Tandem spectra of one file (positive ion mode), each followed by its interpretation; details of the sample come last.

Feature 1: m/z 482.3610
# TALL [50-100%]
104.1066 [C5H14NO+]
# MEDIUM [15-50%]
60.0809 [C3H10N+], 86.0959 [C5H12N+], 124.9997 [C2H6O4P+]
# SHORT [0-15%]
57.0334, 57.0698 [C4H9+], 70.0642, 97.0996, 98.9838, 166.0641, 184.0735 [C5H15NO4P+], 185.0759, 216.8478, 278.8017, 278.8503, 280.8116, 313.0082, 390.1354
Call: Tentative: LPC O-16:0 (C24H52NO6P, [M+H]+). Branching and the place of the chain on the backbone are not determined. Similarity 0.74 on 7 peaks. RT = 14.7 min

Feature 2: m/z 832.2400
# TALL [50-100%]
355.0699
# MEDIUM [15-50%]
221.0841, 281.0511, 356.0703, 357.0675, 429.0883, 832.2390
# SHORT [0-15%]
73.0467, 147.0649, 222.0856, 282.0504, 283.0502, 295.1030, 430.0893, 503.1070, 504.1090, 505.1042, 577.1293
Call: Not annotated. RT = 14.5 min

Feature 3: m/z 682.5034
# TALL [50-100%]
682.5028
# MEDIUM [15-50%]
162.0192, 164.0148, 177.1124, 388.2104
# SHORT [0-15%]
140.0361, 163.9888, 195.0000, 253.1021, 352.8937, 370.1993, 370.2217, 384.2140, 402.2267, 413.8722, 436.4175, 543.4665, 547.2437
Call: No confident match or formula. RT = 14.4 min

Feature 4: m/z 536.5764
# TALL [50-100%]
536.5751 [C36H74NO+ precursor]
# MEDIUM [15-50%]
57.0701 [C4H9+], 71.0858 [C5H11+], 284.2938 [C18H38NO+], 285.2974
# SHORT [0-15%]
55.0541 [C4H7+], 74.0586, 83.0860 [C6H11+], 88.0756 [C4H10NO+], 89.0619, 97.1007 [C7H13+], 102.0930, 177.1615, 188.1500, 234.1481, 256.2614, 270.3194, 340.3571 [C22H46NO+]
Call: C36H74NO+; most likely C36H73NO as [M+H]+. No structure assigned. Likely class: Fatty Acyls. RT = 14.3 min.
Chance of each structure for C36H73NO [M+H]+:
- N-octadecyloctadecanamide, CCCCCCCCCCCCCCCCCCNC(=O)CCCCCCCCCCCCCCCCC (30%)
- CCCCCCCCCCCCCCCCCCNC(=O)CCCCCCCCCCCCCCC(C)C (in silico) (5%)
- 16-methyl-N-(16-methylheptadecyl)heptadecanamide, CC(C)CCCCCCCCCCCCCCCNC(=O)CCCCCCCCCCCCCCC(C)C (5%)
- not listed (60%)

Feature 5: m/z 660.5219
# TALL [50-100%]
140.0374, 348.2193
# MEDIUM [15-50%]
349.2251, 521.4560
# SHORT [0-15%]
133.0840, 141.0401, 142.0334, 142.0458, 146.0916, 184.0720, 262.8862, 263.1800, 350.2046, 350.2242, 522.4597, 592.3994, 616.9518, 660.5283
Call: Unassigned. RT = 14.4 min

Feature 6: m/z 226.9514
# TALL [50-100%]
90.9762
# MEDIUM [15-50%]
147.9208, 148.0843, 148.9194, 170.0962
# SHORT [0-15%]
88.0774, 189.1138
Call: No annotation. RT = 14.4 min

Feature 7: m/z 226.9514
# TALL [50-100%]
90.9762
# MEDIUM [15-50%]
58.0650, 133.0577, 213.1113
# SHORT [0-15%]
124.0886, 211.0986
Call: No annotation. RT = 14.4 min

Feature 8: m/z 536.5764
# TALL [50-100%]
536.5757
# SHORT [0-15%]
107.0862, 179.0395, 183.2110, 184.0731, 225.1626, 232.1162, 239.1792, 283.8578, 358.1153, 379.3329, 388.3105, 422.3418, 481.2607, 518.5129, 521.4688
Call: Unknown. RT = 14.6 min

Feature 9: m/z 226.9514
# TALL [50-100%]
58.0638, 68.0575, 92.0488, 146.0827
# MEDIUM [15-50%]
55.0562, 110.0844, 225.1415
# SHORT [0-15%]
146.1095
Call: No annotation. RT = 14.4 min

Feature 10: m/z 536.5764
# TALL [50-100%]
57.0702 [C4H9+]
# MEDIUM [15-50%]
69.0701 [C5H9+], 71.0845 [C5H11+], 81.0705 [C6H9+], 88.0764 [C4H10NO+]
# SHORT [0-15%]
53.0381 [C4H5+], 72.0453 [C3H6NO+], 86.0961 [C5H12N+], 97.1027, 104.1068 [C5H14NO+], 124.9976, 147.0682, 186.9794, 216.9500, 227.1647, 234.0832, 284.2935 [C18H38NO+], 340.3505
Call: Composition C36H74NO+; not identified further. RT = 14.6 min

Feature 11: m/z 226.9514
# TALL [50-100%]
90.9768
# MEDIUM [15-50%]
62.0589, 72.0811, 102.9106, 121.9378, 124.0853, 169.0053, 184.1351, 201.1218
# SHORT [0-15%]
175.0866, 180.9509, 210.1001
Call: Not annotated. RT = 14.5 min

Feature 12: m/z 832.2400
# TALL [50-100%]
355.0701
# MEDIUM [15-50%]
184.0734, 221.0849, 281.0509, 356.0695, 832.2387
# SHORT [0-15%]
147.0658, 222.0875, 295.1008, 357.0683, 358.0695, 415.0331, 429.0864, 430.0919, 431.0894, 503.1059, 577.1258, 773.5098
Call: No annotation. RT = 14.7 min

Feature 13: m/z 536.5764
# TALL [50-100%]
55.0540 [C4H7+], 57.0699 [C4H9+]
# MEDIUM [15-50%]
67.0553, 69.0702 [C5H9+], 71.0853 [C5H11+], 85.1010 [C6H13+], 88.0755 [C4H10NO+], 102.0921 [C5H12NO+], 105.0680, 194.1846, 258.0800
# SHORT [0-15%]
81.0335, 83.0853 [C6H11+], 114.1245, 170.1916, 188.1448, 240.0887, 284.2928
Call: Composition C36H74NO+; not identified further. RT = 14.4 min.
Chance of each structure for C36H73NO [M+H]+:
- hexatriacontanamide, CCCCCCCCCCCCCCCCCCCCCCCCCCCCCCCCCCCC(N)=O (18%)
- not listed (82%)

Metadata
Organism or sample type: Tunicata
Acquired on: 6545 Q-TOF LC/MS
Preparation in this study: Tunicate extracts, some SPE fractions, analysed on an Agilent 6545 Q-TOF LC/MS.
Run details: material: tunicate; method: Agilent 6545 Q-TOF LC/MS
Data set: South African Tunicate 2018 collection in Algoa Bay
